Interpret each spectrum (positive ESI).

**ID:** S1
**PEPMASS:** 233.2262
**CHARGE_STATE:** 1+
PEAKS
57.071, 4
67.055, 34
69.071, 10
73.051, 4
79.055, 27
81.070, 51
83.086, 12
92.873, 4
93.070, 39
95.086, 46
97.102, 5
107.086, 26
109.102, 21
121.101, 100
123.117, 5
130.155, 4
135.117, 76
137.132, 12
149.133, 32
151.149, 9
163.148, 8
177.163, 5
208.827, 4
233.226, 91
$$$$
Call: Composition C17H29+; not identified further. It comes off at 424 s.
Assigned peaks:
  67.055 = C5H7+
  69.071 = C5H9+
  79.055 = C6H7+
  81.070 = C6H9+
  83.086 = C6H11+
  93.070 = C7H9+
  95.086 = C7H11+
  97.102 = C7H13+
  107.086 = C8H11+
  109.102 = C8H13+
  121.101 = C9H13+
  123.117 = C9H15+
  135.117 = C10H15+
  137.132 = C10H17+
  149.133 = C11H17+
  151.149 = C11H19+
  163.148 = C12H19+
  233.226 = C17H29+ precursor

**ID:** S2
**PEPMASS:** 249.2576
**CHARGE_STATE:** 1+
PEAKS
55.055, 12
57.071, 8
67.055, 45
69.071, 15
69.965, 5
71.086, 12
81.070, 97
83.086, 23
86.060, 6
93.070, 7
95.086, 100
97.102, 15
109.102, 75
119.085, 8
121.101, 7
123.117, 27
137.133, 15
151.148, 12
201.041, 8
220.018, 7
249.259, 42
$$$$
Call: Composition C18H33+; not identified further. It comes off at 405 s.
Assigned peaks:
  55.055 = C4H7+
  57.071 = C4H9+
  67.055 = C5H7+
  69.071 = C5H9+
  71.086 = C5H11+
  81.070 = C6H9+
  83.086 = C6H11+
  93.070 = C7H9+
  95.086 = C7H11+
  97.102 = C7H13+
  109.102 = C8H13+
  121.101 = C9H13+
  123.117 = C9H15+
  137.133 = C10H17+
  151.148 = C11H19+
  249.259 = C18H33+ precursor

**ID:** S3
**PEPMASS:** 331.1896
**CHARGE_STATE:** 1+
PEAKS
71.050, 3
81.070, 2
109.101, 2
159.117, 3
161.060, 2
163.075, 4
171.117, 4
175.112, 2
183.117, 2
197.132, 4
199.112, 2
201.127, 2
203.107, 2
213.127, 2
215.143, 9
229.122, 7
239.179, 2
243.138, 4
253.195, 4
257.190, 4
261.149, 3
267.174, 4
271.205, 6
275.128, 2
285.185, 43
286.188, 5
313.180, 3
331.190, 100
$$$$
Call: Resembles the [M+H-H2O]+ spectrum of 7-hydroxy-1,4a-dimethyl-9-oxo-7-propan-2-yl-2,3,4,4b,5,6,10,10a-octahydrophenanthrene-1-carboxylic acid (CC(C)C1(O)C=C2C(=O)CC3C(C)(C(=O)O)CCCC3(C)C2CC1, m/z 317.2111); the precursor differs by +O -H2. 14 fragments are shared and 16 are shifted. That gives C20H27O4+. Treat the relationship as a lead only. It comes off at 343 s.
Assigned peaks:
  81.070 = C6H9+
  109.101 = C8H13+
  159.117 = C12H15+
  161.060 = C10H9O2+
  163.075 = C10H11O2+
  175.112 = C12H15O+
  197.132 = C15H17+
  201.127 = C14H17O+
  203.107 = C13H15O2+
  213.127 = C15H17O+
  215.143 = C15H19O+
  229.122 = C15H17O2+
  243.138 = C16H19O2+
  257.190 = C18H25O+
  261.149 = C16H21O3+
  275.128 = C16H19O4+
  313.180 = C20H25O3+
  331.190 = C20H27O4+ precursor

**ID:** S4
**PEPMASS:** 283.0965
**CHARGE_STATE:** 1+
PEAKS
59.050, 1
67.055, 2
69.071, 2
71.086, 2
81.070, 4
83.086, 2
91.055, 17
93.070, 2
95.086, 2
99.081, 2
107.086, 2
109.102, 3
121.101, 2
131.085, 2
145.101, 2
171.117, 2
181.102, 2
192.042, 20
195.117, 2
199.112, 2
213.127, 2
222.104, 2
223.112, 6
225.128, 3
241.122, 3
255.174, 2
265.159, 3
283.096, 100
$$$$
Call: Composition C17H15O4+; not identified further. It comes off at 318 s.
Assigned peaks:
  59.050 = C3H7O+
  67.055 = C5H7+
  69.071 = C5H9+
  81.070 = C6H9+
  91.055 = C7H7+
  93.070 = C7H9+
  131.085 = C10H11+
  181.102 = C14H13+
  192.042 = C10H8O4+•
  195.117 = C15H15+
  199.112 = C14H15O+
  222.104 = C16H14O+•
  283.096 = C17H15O4+ precursor

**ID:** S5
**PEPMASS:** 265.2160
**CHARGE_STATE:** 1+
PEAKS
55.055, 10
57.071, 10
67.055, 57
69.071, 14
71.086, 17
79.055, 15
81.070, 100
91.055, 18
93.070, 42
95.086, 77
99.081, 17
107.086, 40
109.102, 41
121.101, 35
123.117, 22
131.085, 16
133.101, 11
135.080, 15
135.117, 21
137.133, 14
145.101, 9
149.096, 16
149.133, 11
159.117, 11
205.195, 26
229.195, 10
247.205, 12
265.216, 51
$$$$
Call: Composition C17H29O2+; not identified further. It comes off at 361 s.
Assigned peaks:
  55.055 = C4H7+
  57.071 = C4H9+
  67.055 = C5H7+
  69.071 = C5H9+
  71.086 = C5H11+
  79.055 = C6H7+
  81.070 = C6H9+
  91.055 = C7H7+
  93.070 = C7H9+
  95.086 = C7H11+
  99.081 = C6H11O+
  107.086 = C8H11+
  109.102 = C8H13+
  121.101 = C9H13+
  123.117 = C9H15+
  131.085 = C10H11+
  133.101 = C10H13+
  135.080 = C9H11O+
  135.117 = C10H15+
  137.133 = C10H17+
  145.101 = C11H13+
  149.096 = C10H13O+
  149.133 = C11H17+
  205.195 = C15H25+
  229.195 = C17H25+
  247.205 = C17H27O+
  265.216 = C17H29O2+ precursor

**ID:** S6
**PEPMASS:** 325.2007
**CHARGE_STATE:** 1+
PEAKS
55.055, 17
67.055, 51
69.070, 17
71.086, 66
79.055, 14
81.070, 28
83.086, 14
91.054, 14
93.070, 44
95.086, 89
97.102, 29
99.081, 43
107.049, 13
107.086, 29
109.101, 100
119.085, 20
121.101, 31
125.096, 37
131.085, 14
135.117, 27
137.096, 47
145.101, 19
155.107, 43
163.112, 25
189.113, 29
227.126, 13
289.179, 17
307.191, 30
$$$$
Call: Best ion formula, uncertain: C18H29O5+. It comes off at 337 s.
Assigned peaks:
  55.055 = C4H7+
  67.055 = C5H7+
  69.070 = C5H9+
  71.086 = C5H11+
  79.055 = C6H7+
  81.070 = C6H9+
  83.086 = C6H11+
  91.054 = C7H7+
  93.070 = C7H9+
  95.086 = C7H11+
  97.102 = C7H13+
  99.081 = C6H11O+
  107.049 = C7H7O+
  107.086 = C8H11+
  109.101 = C8H13+
  119.085 = C9H11+
  121.101 = C9H13+
  125.096 = C8H13O+
  131.085 = C10H11+
  135.117 = C10H15+
  137.096 = C9H13O+
  145.101 = C11H13+
  155.107 = C9H15O2+
  163.112 = C11H15O+
  189.113 = C9H17O4+
  307.191 = C18H27O4+

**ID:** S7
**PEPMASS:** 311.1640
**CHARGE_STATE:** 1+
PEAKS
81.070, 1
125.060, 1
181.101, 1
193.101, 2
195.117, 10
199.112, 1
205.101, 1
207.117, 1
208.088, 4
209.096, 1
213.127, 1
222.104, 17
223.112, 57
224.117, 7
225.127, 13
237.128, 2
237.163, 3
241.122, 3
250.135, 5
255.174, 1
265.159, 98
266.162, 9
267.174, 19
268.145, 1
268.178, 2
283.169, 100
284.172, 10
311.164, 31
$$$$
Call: Composition C20H23O3+; not identified further. It comes off at 378 s.
Assigned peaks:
  195.117 = C15H15+
  222.104 = C16H14O+•
  223.112 = C16H15O+
  225.127 = C16H17O+
  265.159 = C19H21O+
  267.174 = C19H23O+
  283.169 = C19H23O2+
  311.164 = C20H23O3+ precursor

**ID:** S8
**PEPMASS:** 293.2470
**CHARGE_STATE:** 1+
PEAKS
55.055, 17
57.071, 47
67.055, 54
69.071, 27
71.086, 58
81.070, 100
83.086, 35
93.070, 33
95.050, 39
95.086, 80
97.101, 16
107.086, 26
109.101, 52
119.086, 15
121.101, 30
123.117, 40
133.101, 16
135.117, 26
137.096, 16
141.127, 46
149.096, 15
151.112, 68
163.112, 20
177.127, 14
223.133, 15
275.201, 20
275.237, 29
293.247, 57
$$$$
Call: Composition C19H33O2+; not identified further. It comes off at 428 s.
Assigned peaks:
  55.055 = C4H7+
  57.071 = C4H9+
  67.055 = C5H7+
  69.071 = C5H9+
  71.086 = C5H11+
  81.070 = C6H9+
  83.086 = C6H11+
  93.070 = C7H9+
  95.050 = C6H7O+
  95.086 = C7H11+
  97.101 = C7H13+
  107.086 = C8H11+
  109.101 = C8H13+
  119.086 = C9H11+
  121.101 = C9H13+
  123.117 = C9H15+
  133.101 = C10H13+
  135.117 = C10H15+
  137.096 = C9H13O+
  141.127 = C9H17O+
  149.096 = C10H13O+
  151.112 = C10H15O+
  163.112 = C11H15O+
  177.127 = C12H17O+
  293.247 = C19H33O2+ precursor

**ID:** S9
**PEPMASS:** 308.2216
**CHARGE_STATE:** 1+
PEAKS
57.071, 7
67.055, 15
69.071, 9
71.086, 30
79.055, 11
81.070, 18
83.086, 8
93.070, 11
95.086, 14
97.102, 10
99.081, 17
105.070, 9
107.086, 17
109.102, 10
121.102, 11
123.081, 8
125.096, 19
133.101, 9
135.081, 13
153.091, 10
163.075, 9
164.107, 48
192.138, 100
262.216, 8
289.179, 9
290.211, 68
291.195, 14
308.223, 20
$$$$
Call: C18H30NO3+; most likely C18H29NO3 as [M+H]+. No structure assigned. It comes off at 366 s.
Assigned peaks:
  57.071 = C4H9+
  67.055 = C5H7+
  69.071 = C5H9+
  71.086 = C5H11+
  79.055 = C6H7+
  81.070 = C6H9+
  83.086 = C6H11+
  93.070 = C7H9+
  95.086 = C7H11+
  97.102 = C7H13+
  99.081 = C6H11O+
  105.070 = C8H9+
  107.086 = C8H11+
  109.102 = C8H13+
  121.102 = C9H13+
  123.081 = C8H11O+
  125.096 = C8H13O+
  133.101 = C10H13+
  135.081 = C9H11O+
  153.091 = C9H13O2+
  163.075 = C10H11O2+
  164.107 = C10H14NO+
  192.138 = C12H18NO+
  291.195 = C18H27O3+
  308.223 = C18H30NO3+ precursor

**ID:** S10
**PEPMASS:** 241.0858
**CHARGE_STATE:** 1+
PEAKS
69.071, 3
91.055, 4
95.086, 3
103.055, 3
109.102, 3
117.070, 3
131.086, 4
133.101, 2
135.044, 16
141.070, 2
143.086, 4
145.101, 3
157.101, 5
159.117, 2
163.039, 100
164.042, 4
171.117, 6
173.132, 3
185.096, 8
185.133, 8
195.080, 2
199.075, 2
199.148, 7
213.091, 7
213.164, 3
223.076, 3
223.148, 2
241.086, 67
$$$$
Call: Composition C15H13O3+; not identified further. It comes off at 323 s.
Assigned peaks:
  135.044 = C8H7O2+
  157.101 = C12H13+
  163.039 = C9H7O3+
  185.096 = C13H13O+
  213.091 = C14H13O2+
  241.086 = C15H13O3+ precursor

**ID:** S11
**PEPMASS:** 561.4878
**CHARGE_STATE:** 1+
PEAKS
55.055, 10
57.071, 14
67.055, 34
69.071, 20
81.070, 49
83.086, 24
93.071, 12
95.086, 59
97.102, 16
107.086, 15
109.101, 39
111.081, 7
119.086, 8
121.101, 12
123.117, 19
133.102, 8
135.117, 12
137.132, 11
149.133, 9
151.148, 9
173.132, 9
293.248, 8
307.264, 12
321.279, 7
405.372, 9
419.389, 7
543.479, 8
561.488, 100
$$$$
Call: Composition C36H65O4+; not identified further. It comes off at 390 s.
Assigned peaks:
  55.055 = C4H7+
  57.071 = C4H9+
  67.055 = C5H7+
  69.071 = C5H9+
  81.070 = C6H9+
  83.086 = C6H11+
  93.071 = C7H9+
  95.086 = C7H11+
  97.102 = C7H13+
  107.086 = C8H11+
  109.101 = C8H13+
  111.081 = C7H11O+
  119.086 = C9H11+
  121.101 = C9H13+
  123.117 = C9H15+
  133.102 = C10H13+
  135.117 = C10H15+
  137.132 = C10H17+
  149.133 = C11H17+
  151.148 = C11H19+
  173.132 = C13H17+
  293.248 = C19H33O2+
  307.264 = C20H35O2+
  321.279 = C21H37O2+
  419.389 = C28H51O2+
  543.479 = C36H63O3+
  561.488 = C36H65O4+ precursor

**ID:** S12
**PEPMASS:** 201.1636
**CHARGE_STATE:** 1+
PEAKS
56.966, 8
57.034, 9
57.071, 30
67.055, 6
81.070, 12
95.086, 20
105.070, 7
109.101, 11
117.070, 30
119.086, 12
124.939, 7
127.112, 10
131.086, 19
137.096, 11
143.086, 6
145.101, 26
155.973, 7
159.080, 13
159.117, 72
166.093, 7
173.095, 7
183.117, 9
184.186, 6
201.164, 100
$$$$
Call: Composition C15H21+; not identified further. It comes off at 334 s.
Assigned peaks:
  57.071 = C4H9+
  67.055 = C5H7+
  81.070 = C6H9+
  95.086 = C7H11+
  105.070 = C8H9+
  109.101 = C8H13+
  117.070 = C9H9+
  119.086 = C9H11+
  131.086 = C10H11+
  143.086 = C11H11+
  145.101 = C11H13+
  159.117 = C12H15+
  201.164 = C15H21+ precursor

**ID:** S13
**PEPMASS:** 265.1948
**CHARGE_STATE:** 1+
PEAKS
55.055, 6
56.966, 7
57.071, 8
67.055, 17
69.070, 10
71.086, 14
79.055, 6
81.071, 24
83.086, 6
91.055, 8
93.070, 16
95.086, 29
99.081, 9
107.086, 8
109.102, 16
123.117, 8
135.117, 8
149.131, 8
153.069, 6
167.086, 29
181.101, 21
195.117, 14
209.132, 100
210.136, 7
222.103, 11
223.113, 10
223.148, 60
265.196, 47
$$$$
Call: Composition C20H25+; not identified further. It comes off at 377 s.
Assigned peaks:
  55.055 = C4H7+
  57.071 = C4H9+
  67.055 = C5H7+
  69.070 = C5H9+
  71.086 = C5H11+
  79.055 = C6H7+
  81.071 = C6H9+
  83.086 = C6H11+
  91.055 = C7H7+
  93.070 = C7H9+
  95.086 = C7H11+
  107.086 = C8H11+
  109.102 = C8H13+
  123.117 = C9H15+
  135.117 = C10H15+
  167.086 = C13H11+
  181.101 = C14H13+
  195.117 = C15H15+
  209.132 = C16H17+
  223.148 = C17H19+
  265.196 = C20H25+ precursor

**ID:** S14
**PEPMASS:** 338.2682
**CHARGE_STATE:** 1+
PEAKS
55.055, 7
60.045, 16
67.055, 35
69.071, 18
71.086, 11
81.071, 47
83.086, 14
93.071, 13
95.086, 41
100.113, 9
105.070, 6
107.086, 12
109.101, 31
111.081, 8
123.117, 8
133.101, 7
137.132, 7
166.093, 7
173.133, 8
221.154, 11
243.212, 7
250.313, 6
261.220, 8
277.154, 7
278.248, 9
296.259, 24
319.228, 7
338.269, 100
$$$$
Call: Composition C20H36NO3+; not identified further. It comes off at 409 s.
Assigned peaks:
  55.055 = C4H7+
  60.045 = C2H6NO+
  67.055 = C5H7+
  69.071 = C5H9+
  71.086 = C5H11+
  81.071 = C6H9+
  83.086 = C6H11+
  93.071 = C7H9+
  95.086 = C7H11+
  100.113 = C6H14N+
  105.070 = C8H9+
  107.086 = C8H11+
  109.101 = C8H13+
  111.081 = C7H11O+
  123.117 = C9H15+
  133.101 = C10H13+
  137.132 = C10H17+
  173.133 = C13H17+
  221.154 = C14H21O2+
  243.212 = C18H27+
  278.248 = C18H32NO+
  296.259 = C18H34NO2+
  338.269 = C20H36NO3+ precursor

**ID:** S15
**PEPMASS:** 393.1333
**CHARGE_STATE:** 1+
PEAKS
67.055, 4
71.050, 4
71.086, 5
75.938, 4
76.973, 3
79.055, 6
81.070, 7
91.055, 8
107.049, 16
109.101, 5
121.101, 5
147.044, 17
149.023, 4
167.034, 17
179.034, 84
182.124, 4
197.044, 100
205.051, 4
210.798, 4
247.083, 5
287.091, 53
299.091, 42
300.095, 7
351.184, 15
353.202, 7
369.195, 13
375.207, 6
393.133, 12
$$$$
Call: C23H21O6+; most likely C23H20O6 as [M+H]+. No structure assigned. It comes off at 326 s.
Assigned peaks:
  67.055 = C5H7+
  71.050 = C4H7O+
  71.086 = C5H11+
  79.055 = C6H7+
  81.070 = C6H9+
  91.055 = C7H7+
  107.049 = C7H7O+
  109.101 = C8H13+
  121.101 = C9H13+
  147.044 = C9H7O2+
  149.023 = C8H5O3+
  167.034 = C8H7O4+
  179.034 = C9H7O4+
  197.044 = C9H9O5+
  205.051 = C11H9O4+
  287.091 = C16H15O5+
  393.133 = C23H21O6+ precursor
Candidates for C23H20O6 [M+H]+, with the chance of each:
  7% Methylphelligrin B, COc1cc(O)c2c(c1Cc1ccccc1O)OC(c1ccc(O)cc1)CC2=O
  7% methylphelligrin A, COc1cc2c(c(O)c1Cc1ccccc1O)C(=O)CC(c1ccc(O)cc1)O2
  7% COc1cc(O)c(Cc2ccccc2O)c(O)c1C(=O)C=Cc1ccc(O)cc1
  5% COc1cc(O)c(Cc2ccccc2O)c2c1C(=O)CC(c1ccc(O)cc1)O2 (in silico)
  74% not listed

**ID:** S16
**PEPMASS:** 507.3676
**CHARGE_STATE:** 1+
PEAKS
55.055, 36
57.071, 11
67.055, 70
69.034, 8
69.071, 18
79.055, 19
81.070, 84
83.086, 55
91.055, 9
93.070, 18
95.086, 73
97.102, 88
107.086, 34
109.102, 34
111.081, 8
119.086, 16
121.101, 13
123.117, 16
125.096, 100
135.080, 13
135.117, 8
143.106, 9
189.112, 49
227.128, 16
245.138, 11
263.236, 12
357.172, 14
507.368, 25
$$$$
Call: Composition C30H51O6+; not identified further. It comes off at 418 s.
Assigned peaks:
  55.055 = C4H7+
  57.071 = C4H9+
  67.055 = C5H7+
  69.034 = C4H5O+
  69.071 = C5H9+
  79.055 = C6H7+
  81.070 = C6H9+
  83.086 = C6H11+
  91.055 = C7H7+
  93.070 = C7H9+
  95.086 = C7H11+
  97.102 = C7H13+
  107.086 = C8H11+
  109.102 = C8H13+
  111.081 = C7H11O+
  119.086 = C9H11+
  121.101 = C9H13+
  123.117 = C9H15+
  125.096 = C8H13O+
  135.080 = C9H11O+
  135.117 = C10H15+
  143.106 = C8H15O2+
  189.112 = C9H17O4+
  227.128 = C12H19O4+
  507.368 = C30H51O6+ precursor

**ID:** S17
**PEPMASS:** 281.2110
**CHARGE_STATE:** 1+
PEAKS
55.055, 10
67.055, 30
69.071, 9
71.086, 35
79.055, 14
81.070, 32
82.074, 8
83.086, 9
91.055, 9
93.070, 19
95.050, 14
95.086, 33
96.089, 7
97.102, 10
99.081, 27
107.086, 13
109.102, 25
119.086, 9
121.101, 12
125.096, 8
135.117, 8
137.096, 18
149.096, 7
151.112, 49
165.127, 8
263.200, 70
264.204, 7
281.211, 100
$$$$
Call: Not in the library, but it fragments like FA 18:3;O offset by -14.0157 = -CH2. 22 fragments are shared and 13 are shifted. Ion C17H29O3+, neutral C17H28O3. Likely change: one CH2 fewer (demethylated form or lower homolog). Treat the relationship as a lead only. It comes off at 338 s.
Assigned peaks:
  55.055 = C4H7+
  67.055 = C5H7+
  69.071 = C5H9+
  71.086 = C5H11+
  79.055 = C6H7+
  81.070 = C6H9+
  83.086 = C6H11+
  91.055 = C7H7+
  93.070 = C7H9+
  95.050 = C6H7O+
  95.086 = C7H11+
  97.102 = C7H13+
  99.081 = C6H11O+
  107.086 = C8H11+
  109.102 = C8H13+
  119.086 = C9H11+
  121.101 = C9H13+
  125.096 = C8H13O+
  135.117 = C10H15+
  137.096 = C9H13O+
  149.096 = C10H13O+
  151.112 = C10H15O+
  165.127 = C11H17O+
  263.200 = C17H27O2+
  281.211 = C17H29O3+ precursor

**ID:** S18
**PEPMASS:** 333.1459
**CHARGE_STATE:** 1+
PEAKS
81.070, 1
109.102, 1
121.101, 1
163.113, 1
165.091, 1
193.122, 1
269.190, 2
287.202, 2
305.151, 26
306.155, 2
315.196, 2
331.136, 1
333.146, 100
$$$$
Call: Composition C20H22NaO3+; not identified further. This ion alone may not settle the call. It comes off at 380 s.
Assigned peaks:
  305.151 = C19H22NaO2+
  333.146 = C20H22NaO3+ precursor

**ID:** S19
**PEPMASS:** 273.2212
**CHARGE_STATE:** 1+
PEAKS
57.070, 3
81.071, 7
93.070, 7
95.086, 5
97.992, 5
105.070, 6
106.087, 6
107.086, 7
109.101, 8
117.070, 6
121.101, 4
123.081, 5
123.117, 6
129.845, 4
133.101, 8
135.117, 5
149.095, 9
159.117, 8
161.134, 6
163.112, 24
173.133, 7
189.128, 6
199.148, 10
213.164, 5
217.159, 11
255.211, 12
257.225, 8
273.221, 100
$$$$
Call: Composition C19H29O+; not identified further. It comes off at 449 s.
Assigned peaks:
  57.070 = C4H9+
  81.071 = C6H9+
  93.070 = C7H9+
  95.086 = C7H11+
  105.070 = C8H9+
  107.086 = C8H11+
  109.101 = C8H13+
  117.070 = C9H9+
  121.101 = C9H13+
  123.081 = C8H11O+
  123.117 = C9H15+
  133.101 = C10H13+
  135.117 = C10H15+
  159.117 = C12H15+
  161.134 = C12H17+
  163.112 = C11H15O+
  173.133 = C13H17+
  189.128 = C13H17O+
  199.148 = C15H19+
  213.164 = C16H21+
  217.159 = C15H21O+
  255.211 = C19H27+
  273.221 = C19H29O+ precursor

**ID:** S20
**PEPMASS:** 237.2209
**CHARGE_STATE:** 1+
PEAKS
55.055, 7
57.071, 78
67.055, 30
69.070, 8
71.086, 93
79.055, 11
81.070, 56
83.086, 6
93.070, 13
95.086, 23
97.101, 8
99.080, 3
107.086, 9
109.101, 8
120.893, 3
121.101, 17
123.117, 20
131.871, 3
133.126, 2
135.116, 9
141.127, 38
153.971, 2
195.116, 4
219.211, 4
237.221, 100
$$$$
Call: Composition C16H29O+; not identified further. It comes off at 427 s.
Assigned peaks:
  55.055 = C4H7+
  57.071 = C4H9+
  67.055 = C5H7+
  69.070 = C5H9+
  71.086 = C5H11+
  79.055 = C6H7+
  81.070 = C6H9+
  83.086 = C6H11+
  93.070 = C7H9+
  95.086 = C7H11+
  97.101 = C7H13+
  107.086 = C8H11+
  109.101 = C8H13+
  121.101 = C9H13+
  123.117 = C9H15+
  135.116 = C10H15+
  141.127 = C9H17O+
  219.211 = C16H27+
  237.221 = C16H29O+ precursor

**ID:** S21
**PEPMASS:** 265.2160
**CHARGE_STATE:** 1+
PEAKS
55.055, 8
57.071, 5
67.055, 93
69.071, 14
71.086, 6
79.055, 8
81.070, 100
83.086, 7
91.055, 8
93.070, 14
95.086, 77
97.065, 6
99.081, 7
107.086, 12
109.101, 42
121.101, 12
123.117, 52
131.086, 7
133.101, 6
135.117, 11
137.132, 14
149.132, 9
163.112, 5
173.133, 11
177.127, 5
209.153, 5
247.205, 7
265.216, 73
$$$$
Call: Composition C17H29O2+; not identified further. It comes off at 316 s.
Assigned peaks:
  55.055 = C4H7+
  57.071 = C4H9+
  67.055 = C5H7+
  69.071 = C5H9+
  71.086 = C5H11+
  79.055 = C6H7+
  81.070 = C6H9+
  83.086 = C6H11+
  91.055 = C7H7+
  93.070 = C7H9+
  95.086 = C7H11+
  97.065 = C6H9O+
  99.081 = C6H11O+
  107.086 = C8H11+
  109.101 = C8H13+
  121.101 = C9H13+
  123.117 = C9H15+
  131.086 = C10H11+
  133.101 = C10H13+
  135.117 = C10H15+
  137.132 = C10H17+
  149.132 = C11H17+
  163.112 = C11H15O+
  177.127 = C12H17O+
  209.153 = C13H21O2+
  247.205 = C17H27O+
  265.216 = C17H29O2+ precursor

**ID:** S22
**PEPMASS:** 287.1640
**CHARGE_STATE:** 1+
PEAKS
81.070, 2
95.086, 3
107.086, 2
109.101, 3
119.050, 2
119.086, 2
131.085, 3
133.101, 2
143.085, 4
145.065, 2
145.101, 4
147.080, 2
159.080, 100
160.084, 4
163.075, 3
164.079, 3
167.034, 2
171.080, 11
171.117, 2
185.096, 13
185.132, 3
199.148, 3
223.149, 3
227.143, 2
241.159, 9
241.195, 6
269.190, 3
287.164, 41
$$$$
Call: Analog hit: 1,4a-dimethyl-9-oxo-7-propan-2-yl-3,4,10,10a-tetrahydro-2H-phenanthrene-1-carboxylic acid | CC(C)c1ccc2c(c1)C(=O)CC1C(C)(C(=O)O)CCCC21C | [M+H]+ | delta -28.0313 | -C2H4. (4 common, 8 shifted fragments) Likely C18H22O3, observed as [M+H]+. The link is tentative. It comes off at 323 s.
Assigned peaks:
  107.086 = C8H11+
  119.050 = C8H7O+
  119.086 = C9H11+
  131.085 = C10H11+
  145.065 = C10H9O+
  145.101 = C11H13+
  147.080 = C10H11O+
  159.080 = C11H11O+
  171.080 = C12H11O+
  185.096 = C13H13O+
  199.148 = C15H19+
  223.149 = C17H19+
  227.143 = C16H19O+
  241.159 = C17H21O+
  287.164 = C18H23O3+ precursor

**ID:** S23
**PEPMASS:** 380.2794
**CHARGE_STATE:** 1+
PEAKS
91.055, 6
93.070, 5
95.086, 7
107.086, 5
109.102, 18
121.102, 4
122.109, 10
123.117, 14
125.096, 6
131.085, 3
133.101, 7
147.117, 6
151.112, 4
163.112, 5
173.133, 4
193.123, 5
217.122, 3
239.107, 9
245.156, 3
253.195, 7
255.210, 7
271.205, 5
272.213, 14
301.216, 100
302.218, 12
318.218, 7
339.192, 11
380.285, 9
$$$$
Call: Composition C22H38NO4+; not identified further. It comes off at 377 s.
Assigned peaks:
  91.055 = C7H7+
  93.070 = C7H9+
  95.086 = C7H11+
  107.086 = C8H11+
  109.102 = C8H13+
  121.102 = C9H13+
  123.117 = C9H15+
  125.096 = C8H13O+
  133.101 = C10H13+
  147.117 = C11H15+
  163.112 = C11H15O+
  193.123 = C12H17O2+
  253.195 = C19H25+
  301.216 = C20H29O2+
  380.285 = C22H38NO4+ precursor

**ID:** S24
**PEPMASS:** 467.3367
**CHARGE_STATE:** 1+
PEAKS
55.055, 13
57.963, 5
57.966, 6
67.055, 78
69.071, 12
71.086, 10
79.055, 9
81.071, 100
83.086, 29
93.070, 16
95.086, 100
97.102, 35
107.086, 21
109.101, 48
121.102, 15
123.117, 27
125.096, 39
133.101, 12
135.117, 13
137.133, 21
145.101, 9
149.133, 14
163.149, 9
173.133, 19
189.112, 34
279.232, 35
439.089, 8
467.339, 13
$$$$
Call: Composition C27H47O6+; not identified further. It comes off at 385 s.
Assigned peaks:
  55.055 = C4H7+
  67.055 = C5H7+
  69.071 = C5H9+
  71.086 = C5H11+
  79.055 = C6H7+
  81.071 = C6H9+
  83.086 = C6H11+
  93.070 = C7H9+
  95.086 = C7H11+
  97.102 = C7H13+
  107.086 = C8H11+
  109.101 = C8H13+
  121.102 = C9H13+
  123.117 = C9H15+
  125.096 = C8H13O+
  133.101 = C10H13+
  135.117 = C10H15+
  137.133 = C10H17+
  145.101 = C11H13+
  149.133 = C11H17+
  163.149 = C12H19+
  173.133 = C13H17+
  189.112 = C9H17O4+
  279.232 = C18H31O2+
  467.339 = C27H47O6+ precursor

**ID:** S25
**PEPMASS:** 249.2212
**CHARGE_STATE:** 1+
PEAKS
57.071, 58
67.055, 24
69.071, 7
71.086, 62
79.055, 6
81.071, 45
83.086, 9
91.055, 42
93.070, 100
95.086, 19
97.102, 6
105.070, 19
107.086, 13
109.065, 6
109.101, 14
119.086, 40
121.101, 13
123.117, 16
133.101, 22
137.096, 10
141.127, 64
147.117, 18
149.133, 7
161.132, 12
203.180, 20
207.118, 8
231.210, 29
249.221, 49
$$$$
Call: Composition C17H29O+; not identified further. It comes off at 346 s.
Assigned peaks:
  57.071 = C4H9+
  67.055 = C5H7+
  69.071 = C5H9+
  71.086 = C5H11+
  79.055 = C6H7+
  81.071 = C6H9+
  83.086 = C6H11+
  91.055 = C7H7+
  93.070 = C7H9+
  95.086 = C7H11+
  97.102 = C7H13+
  105.070 = C8H9+
  107.086 = C8H11+
  109.065 = C7H9O+
  109.101 = C8H13+
  119.086 = C9H11+
  121.101 = C9H13+
  123.117 = C9H15+
  133.101 = C10H13+
  137.096 = C9H13O+
  141.127 = C9H17O+
  147.117 = C11H15+
  149.133 = C11H17+
  161.132 = C12H17+
  203.180 = C15H23+
  231.210 = C17H27+
  249.221 = C17H29O+ precursor

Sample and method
Mass spectrometer: Q Exactive
Sample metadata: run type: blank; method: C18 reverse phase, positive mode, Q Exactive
Title: ONR Primary - Stool and Plasma
Repository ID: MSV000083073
